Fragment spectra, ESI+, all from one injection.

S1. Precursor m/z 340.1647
340.1625 : 25% precursor; 294.1553 : 9%; 209.0697 : 28% C13H9N2O+; 181.0752 : 100% C12H9N2+;
180.0644 : 4% C9H10NO3+; 179.0602 : 5% C12H7N2+; 154.0675 : 22%; 153.0525 : 5%;
141.0678 : 7%; 127.0509 : 4%
Assignment: Ion C19H22N3O3+, likely [M+H]+ of C19H21N3O3; structure open. Eluted at 21.2 min.
Candidates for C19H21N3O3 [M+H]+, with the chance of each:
  Cc1nc(C(=O)NC(CC(C)C)C(=O)O)cc2c1[nH]c1ccccc12 0.05
  CCC(C)C(NC(=O)c1cc2c([nH]c3ccccc32)c(C)n1)C(=O)O 0.05
  not listed 0.90

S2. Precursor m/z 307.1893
289.1786 : 10% C18H25O3+ loss of H2O; 193.1238 : 100% C12H17O2+; 125.0224 : 16% C6H5O3+; 98.9824 : 11%;
91.0528 : 3%; 69.0757 : 7%
Assignment: Ion formula probably C18H27O4+. Eluted at 21.4 min.

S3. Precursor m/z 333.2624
279.2323 : 100% C18H31O2+ loss of 3 H2O; 261.2205 : 28% C18H29O+ loss of H8O4; 243.2126 : 21% C18H27+ loss of H10O5; 149.1326 : 20% C11H17+;
109.1032 : 19%; 95.0872 : 47%; 93.0714 : 18%; 81.0718 : 58%;
79.0562 : 21%; 67.0567 : 51%
Assignment: Ion C18H37O5+, likely [M+H]+ of C18H36O5; structure open. Likely class: Fatty Acyls. Eluted at 21.5 min.
Candidates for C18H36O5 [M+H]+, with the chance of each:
  CCCCCC(O)C(O)CC(O)CCCCCCCCC(=O)O (in silico) 0.05
  9,10,13-trihydroxystearic acid, CCCCCC(O)CCC(O)C(O)CCCCCCCC(=O)O 0.04
  9,12,13-trihydroxyoctadecanoic acid, CCCCCC(O)C(O)CCC(O)CCCCCCCC(=O)O (in silico) 0.03
  not listed 0.88

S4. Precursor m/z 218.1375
218.1380 : 5% precursor; 200.1270 : 100% C10H18NO3+ loss of H2O; 182.1116 : 14%; 176.0718 : 7%;
156.1017 : 15% C8H14NO2+ loss of C2H6O2; 152.1060 : 7% C9H14NO+ loss of CH6O3; 128.1029 : 10%; 112.0792 : 5%;
84.0801 : 10% C5H10N+; 81.0333 : 5% C5H5O+
Assignment: Composition C10H20NO4+; not identified further. Eluted at 21.6 min.

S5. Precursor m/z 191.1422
131.0856 : 100% C10H11+ loss of C3H8O; 129.0667 : 62%; 119.0850 : 40% C9H11+ loss of C4H8O; 105.0709 : 63% C8H9+ loss of C5H10O;
91.0515 : 7%; 84.9643 : 27%; 81.0722 : 13%; 79.0572 : 39%;
77.0387 : 26% C6H5+; 56.9706 : 25%
Assignment: Ion C13H19O+, likely [M+H]+ of C13H18O; structure open. Eluted at 21.6 min.

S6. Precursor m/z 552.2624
552.2684 : 28% precursor; 449.1918 : 95% C19H31NO11+•; 363.1628 : 43% C16H27O9+; 345.1485 : 69%;
259.1210 : 62% C15H17NO3+•; 259.1027 : 24% C8H19O9+; 241.1040 : 25%; 173.0793 : 76%;
155.0709 : 100% C8H11O3+; 69.0358 : 69%
Assignment: Composition C24H42NO13+; not identified further. Likely class: Carboxylic acids and derivatives. Eluted at 21.8 min.

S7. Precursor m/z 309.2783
291.2670 : 100% C20H35O+ loss of H2O; 137.1327 : 41% C10H17+; 135.1124 : 20%; 109.1018 : 28% C8H13+;
95.0842 : 34%; 93.0707 : 76% C7H9+; 83.0897 : 43%; 81.0698 : 21% C6H9+;
79.0572 : 31%; 55.0592 : 43%
Assignment: Composition C20H37O2+; not identified further. Eluted at 21.9 min.

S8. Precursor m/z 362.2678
362.2704 : 100% precursor; 344.2568 : 48% C22H34NO2+ loss of H2O; 344.1129 : 3%; 246.1748 : 6%;
233.1686 : 4%; 232.1655 : 8%; 176.1025 : 3%; 163.1020 : 2%;
163.0939 : 2%; 162.0913 : 28% C10H12NO+
Assignment: Composition C22H36NO3+; not identified further. Eluted at 22.1 min.

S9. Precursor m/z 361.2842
361.2834 : 100% precursor; 344.2578 : 64% C22H34NO2+ loss of NH3; 290.2109 : 21% C18H28NO2+ loss of C4H9N; 273.1891 : 14%;
245.1876 : 32%; 227.1813 : 13%; 147.0822 : 14%; 91.0553 : 12% C7H7+;
81.0709 : 17% C6H9+; 67.0559 : 11%
Assignment: Composition C22H37N2O2+; not identified further. Eluted at 22.5 min.

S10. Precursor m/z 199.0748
153.0690 : 29% C12H9+ loss of CH2O2; 152.0609 : 57%; 151.0525 : 12%; 143.0852 : 8% C11H11+ loss of C2O2;
141.0702 : 15% C11H9+ loss of C2H2O2; 128.0617 : 100% C10H8+•; 127.0537 : 25% C10H7+ loss of C3H4O2; 115.0548 : 19% C9H7+ loss of C4H4O2;
91.0540 : 12% C7H7+; 77.0396 : 16% C6H5+
Assignment: Ion C13H11O2+, likely [M+H]+ of C13H10O2; structure open. Eluted at 23.1 min.

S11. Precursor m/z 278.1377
232.1346 : 100% C14H18NO2+ loss of CH2O2; 190.0913 : 9%; 176.0824 : 13% C11H12O2+•; 176.0696 : 65% C10H10NO2+;
164.0657 : 24%; 126.9440 : 4%; 57.0710 : 3%
Assignment: Formula C15H19NO4 ([M+H]+), rings plus double bonds: 7. No structure assigned. Eluted at 23.3 min.

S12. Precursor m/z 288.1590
242.1529 : 100% C16H20NO+ loss of CH2O2; 214.1531 : 12%; 200.1024 : 15%; 188.1051 : 5%;
172.1106 : 9%; 157.0635 : 5%; 156.0786 : 13%; 140.9877 : 6%;
128.0631 : 16% C10H8+•; 91.0549 : 5% C7H7+
Assignment: Ion C17H22NO3+, likely [M+H]+ of C17H21NO3; structure open. Likely class: Carboxylic acids and derivatives. Eluted at 23.5 min.

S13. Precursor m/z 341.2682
228.0878 : 14%; 209.1794 : 17%; 143.0736 : 15%; 121.1016 : 17% C9H13+;
109.1005 : 20% C8H13+; 109.0658 : 100% C7H9O+; 95.0487 : 19% C6H7O+; 93.0711 : 18% C7H9+;
81.0729 : 23%; 79.0542 : 14% C6H7+
Assignment: Composition C20H37O4+; not identified further. Eluted at 24.2 min.

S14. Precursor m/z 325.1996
307.1924 : 22% C18H27O4+ loss of H2O; 289.1962 : 15%; 289.1760 : 28%; 280.0958 : 7%;
165.0904 : 100% C10H13O2+; 151.0749 : 20% C9H11O2+; 123.0813 : 19% C8H11O+; 109.0294 : 10% C6H5O2+;
105.0686 : 11%; 95.0798 : 6%
Assignment: Ion formula probably C18H29O5+. Eluted at 24.4 min.

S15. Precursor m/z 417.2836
381.2826 : 9%; 381.2523 : 9%; 313.1051 : 8%; 279.2320 : 100% C18H31O2+;
261.2255 : 7%; 95.0829 : 21%; 93.0698 : 6% C7H9+; 81.0705 : 11% C6H9+;
69.0752 : 9%; 67.0542 : 13% C5H7+
Assignment: Composition C22H41O7+; not identified further. Eluted at 24.5 min.
Candidates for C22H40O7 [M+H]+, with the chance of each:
  Agaric Acid, CCCCCCCCCCCCCCCCC(C(=O)O)C(O)(CC(=O)O)C(=O)O 0.30
  CC(C)(CCCCCC(=O)CCCCCC(C)(C)C(=O)OCC(O)CO)C(=O)O (in silico) 0.05
  not listed 0.65

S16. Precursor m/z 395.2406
395.2411 : 100% precursor; 335.2183 : 79% C18H32NaO4+ loss of C2H4O2; 335.1913 : 17%; 317.2137 : 4% C20H29O3+ loss of H7NaO3;
235.1272 : 34%
Assignment: Composition C20H36NaO6+; not identified further. Eluted at 24.7 min.

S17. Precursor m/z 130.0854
103.0603 : 18%; 103.0513 : 18%; 88.9081 : 11%; 84.0811 : 32% C5H10N+ loss of CH2O2;
84.0434 : 85% C4H6NO+ loss of C2H6O; 77.0394 : 100% C6H5+ loss of 2 H2O + NH3; 72.9378 : 16%; 60.9888 : 13%;
56.0515 : 17%; 51.0261 : 44%
Assignment: Ion C6H12NO2+, likely [M+H]+ of C6H11NO2; structure open. Eluted at 24.9 min.

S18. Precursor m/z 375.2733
321.2434 : 22% C20H33O3+ loss of 3 H2O; 297.2384 : 45%; 279.2329 : 100% C18H31O2+ loss of C2H8O4; 261.2222 : 40% C18H29O+;
243.2116 : 18% C18H27+; 133.0995 : 10%; 95.0869 : 19%; 93.0726 : 9%;
81.0708 : 20% C6H9+; 67.0557 : 12%
Assignment: Ion C20H39O6+, likely [M+H]+ of C20H38O6; structure open. Likely class: Fatty Acyls. Eluted at 25.0 min.

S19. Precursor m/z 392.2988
339.2537 : 16% C20H35O4+ loss of 2 H2O + NH3; 321.2415 : 23% C20H33O3+ loss of H9NO3; 297.2410 : 84% C18H33O3+ loss of C2H9NO3; 279.2322 : 100% C18H31O2+;
261.2199 : 43% C18H29O+; 243.2113 : 13% C18H27+; 150.0261 : 13%; 149.0229 : 18%;
145.1008 : 11% C11H13+; 81.0708 : 14% C6H9+
Assignment: Ion C20H42NO6+, likely [M+NH4]+ of C20H38O6; structure open. Eluted at 25.0 min.

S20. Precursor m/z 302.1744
256.1688 : 100% C17H22NO+ loss of CH2O2; 214.1169 : 24%; 200.1063 : 93% C13H14NO+; 188.1048 : 13%;
186.1278 : 27% C13H16N+; 171.0799 : 15% C12H11O+; 157.0861 : 11% C8H13O3+; 145.1006 : 14% C11H13+;
143.0847 : 35% C11H11+; 128.0616 : 26% C10H8+•
Assignment: Ion C18H24NO3+, likely [M+H]+ of C18H23NO3; structure open. Likely class: Carboxylic acids and derivatives. Eluted at 25.1 min.

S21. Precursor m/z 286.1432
240.1395 : 100% C16H18NO+ loss of CH2O2; 198.0964 : 14%; 186.0910 : 19% C12H12NO+; 170.0904 : 13%;
131.0806 : 5%; 128.0610 : 24% C10H8+•; 91.0578 : 8%; 81.0708 : 7% C6H9+
Assignment: Ion C17H20NO3+, likely [M+H]+ of C17H19NO3; structure open. Eluted at 25.4 min.

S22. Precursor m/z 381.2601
381.2633 : 100% precursor; 363.2530 : 6% C20H36NaO4+ loss of H2O; 235.7881 : 2%
Assignment: Composition C20H38NaO5+; not identified further. This ion alone may not settle the call. Eluted at 26.6 min.

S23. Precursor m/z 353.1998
335.1913 : 22% C22H24FN2+ loss of H2O; 225.1151 : 10%; 223.0993 : 100% C15H13NO+•; 193.1202 : 3%;
153.0219 : 8%; 125.0297 : 5%; 110.9798 : 10%
Assignment: Level 4: C22H26FN2O+. Eluted at 27.1 min.

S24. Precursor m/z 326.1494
326.1519 : 15% precursor; 280.1436 : 67% C17H18N3O+ loss of CH2O2; 262.1328 : 3%; 224.0839 : 4%;
213.0641 : 3%; 195.0531 : 16%; 194.0738 : 3%; 185.0717 : 4%;
167.0602 : 100% C11H7N2+; 140.0492 : 27% C10H6N+
Assignment: Ion C18H20N3O3+, likely [M+H]+ of C18H19N3O3; structure open. Eluted at 27.4 min.
Candidates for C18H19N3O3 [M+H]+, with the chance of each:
  CCC(C)C(NC(=O)c1cc2c(cn1)[nH]c1ccccc12)C(=O)O 0.12
  CCC(C)C(NC(=O)c1nccc2c1[nH]c1ccccc12)C(=O)O (in silico) 0.09
  CC(C)CC(NC(=O)c1cc2c(cn1)[nH]c1ccccc12)C(=O)O 0.05
  not listed 0.74

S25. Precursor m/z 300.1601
284.0551 : 10%; 284.0415 : 7%; 268.0179 : 10%; 254.1531 : 81% C17H20NO+ loss of CH2O2;
251.9899 : 8%; 198.0914 : 59% C13H12NO+; 186.0912 : 100% C12H12NO+; 170.0966 : 9% C12H12N+;
141.0700 : 14% C11H9+; 128.0623 : 32% C10H8+•
Assignment: Ion C18H22NO3+, likely [M+H]+ of C18H21NO3; structure open. Likely class: Carboxylic acids and derivatives. Eluted at 27.4 min.

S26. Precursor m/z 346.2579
293.2132 : 100% C18H29O3+ loss of 2 H2O + NH3; 275.2027 : 36% C18H27O2+ loss of H9NO3; 257.1922 : 19%; 247.2059 : 23% C17H27O+ loss of CH9NO4;
147.1175 : 18% C11H15+; 125.0983 : 26%; 109.1024 : 30% C8H13+; 98.9801 : 49%;
79.0582 : 13%; 55.0607 : 11%
Assignment: Composition C18H36NO5+; not identified further. Eluted at 28.0 min.

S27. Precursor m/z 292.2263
274.2167 : 100% C18H28NO+ loss of H2O; 204.1390 : 10% C13H18NO+ loss of C5H12O; 190.1225 : 8% C12H16NO+; 176.1098 : 5%;
170.8726 : 3%; 162.0901 : 12%; 150.0955 : 3%; 149.0811 : 20%;
131.0708 : 7%; 130.0643 : 5% C9H8N+
Assignment: Ion C18H30NO2+, likely [M+H]+ of C18H29NO2; structure open. Eluted at 28.2 min.

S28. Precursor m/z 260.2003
218.9398 : 2%; 204.1376 : 100% C13H18NO+ loss of C4H8; 200.8620 : 5%; 189.1162 : 20% C12H15NO+•;
188.1070 : 42% C12H14NO+ loss of C5H12; 174.0910 : 9% C11H12NO+ loss of C6H14; 172.8611 : 9%; 147.0608 : 2%;
119.0896 : 2%
Assignment: Composition C17H26NO+; not identified further. Eluted at 29.6 min.

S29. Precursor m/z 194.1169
194.1186 : 37% precursor; 135.0430 : 100% C8H7O2+ loss of C3H9N; 107.0490 : 72% C7H7O+ loss of C4H9NO; 91.0517 : 3%;
87.0467 : 2%; 81.0362 : 3%; 79.0545 : 9% C6H7+; 77.0393 : 31% C6H5+;
58.0647 : 3%; 51.0274 : 8%
Assignment: Composition C11H16NO2+; not identified further. Eluted at 29.9 min.

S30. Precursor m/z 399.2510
299.1594 : 72%; 243.1046 : 8%; 199.0732 : 100% C6H16O5P+; 143.0091 : 12%;
125.0016 : 6%; 101.0971 : 24% C6H13O+; 98.9847 : 12% H4O4P+; 83.0874 : 7%;
57.0735 : 20%; 55.0576 : 9%
Assignment: [M+H]+, C18H39O7P, CCCCOCCOP(=O)(OCCOCCCC)OCCOCCCC, Tri(butoxyethyl)phosphate [level 2]. (Organic acids and derivatives > Organic phosphoric acids and derivatives). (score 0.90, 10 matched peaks). Eluted at 30.6 min.

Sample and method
Source given for the study: vinegar
Instrument: Agilent 5977B,  TripleTOF5600
Material: commercial vinegar
Study: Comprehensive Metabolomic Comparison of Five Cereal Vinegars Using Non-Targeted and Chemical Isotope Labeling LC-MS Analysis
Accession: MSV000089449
